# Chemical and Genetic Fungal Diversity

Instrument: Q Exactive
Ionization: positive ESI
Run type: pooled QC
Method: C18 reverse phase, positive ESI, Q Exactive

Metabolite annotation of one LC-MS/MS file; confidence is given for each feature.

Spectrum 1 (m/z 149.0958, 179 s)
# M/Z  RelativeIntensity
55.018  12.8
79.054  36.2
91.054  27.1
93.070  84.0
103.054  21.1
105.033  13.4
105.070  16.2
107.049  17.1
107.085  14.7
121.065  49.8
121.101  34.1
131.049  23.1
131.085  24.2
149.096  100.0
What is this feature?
The ion is C10H13O+. Estimated probability 1.00.
Annotated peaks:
149.096 = precursor
131.085 = C10H11+ (loss of H2O)
121.101 = C9H13+ (loss of CO)
121.065 = C8H9O+ (loss of C2H4)
107.085 = C8H11+ (loss of C2H2O)
107.049 = C7H7O+ (loss of C3H6)
105.070 = C8H9+ (loss of C2H4O)
105.033 = C7H5O+ (loss of C3H8)
103.054 = C8H7+ (loss of C2H6O)
93.070 = C7H9+ (loss of C3H4O)
91.054 = C7H7+ (loss of C3H6O)
79.054 = C6H7+ (loss of C4H6O)
55.018 = C3H3O+ (loss of C7H10)

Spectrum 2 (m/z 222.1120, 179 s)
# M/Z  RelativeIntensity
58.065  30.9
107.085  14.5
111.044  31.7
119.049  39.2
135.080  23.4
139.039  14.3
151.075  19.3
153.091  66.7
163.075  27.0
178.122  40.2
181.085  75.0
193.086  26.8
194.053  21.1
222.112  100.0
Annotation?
The ion is C12H16NO3+. Estimated probability 1.00.
Annotated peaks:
222.112 = precursor
193.086 = C11H13O3+ (loss of CH3N)
181.085 = C10H13O3+ (loss of C2H3N)
178.122 = C11H16NO+ (loss of CO2)
163.075 = C10H11O2+ (loss of C2H5NO)
153.091 = C9H13O2+ (loss of C3H3NO)
151.075 = C9H11O2+ (loss of C3H5NO)
139.039 = C7H7O3+ (loss of C5H9N)
135.080 = C9H11O+ (loss of C3H5NO2)
119.049 = C8H7O+
111.044 = C6H7O2+
107.085 = C8H11+
58.065 = C3H8N+

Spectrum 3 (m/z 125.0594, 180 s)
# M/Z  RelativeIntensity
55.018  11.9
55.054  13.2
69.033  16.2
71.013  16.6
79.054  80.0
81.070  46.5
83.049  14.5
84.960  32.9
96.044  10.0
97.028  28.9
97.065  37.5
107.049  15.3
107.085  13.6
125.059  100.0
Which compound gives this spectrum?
The ion is C7H9O2+. Estimated probability 1.00.
Annotated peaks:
125.059 = precursor
107.049 = C7H7O+ (loss of H2O)
97.065 = C6H9O+ (loss of CO)
97.028 = C5H5O2+ (loss of C2H4)
83.049 = C5H7O+ (loss of C2H2O)
81.070 = C6H9+ (loss of CO2)
79.054 = C6H7+ (loss of CH2O2)
71.013 = C3H3O2+ (loss of C4H6)
69.033 = C4H5O+ (loss of C3H4O)
55.054 = C4H7+ (loss of C3H2O2)
55.018 = C3H3O+ (loss of C4H6O)
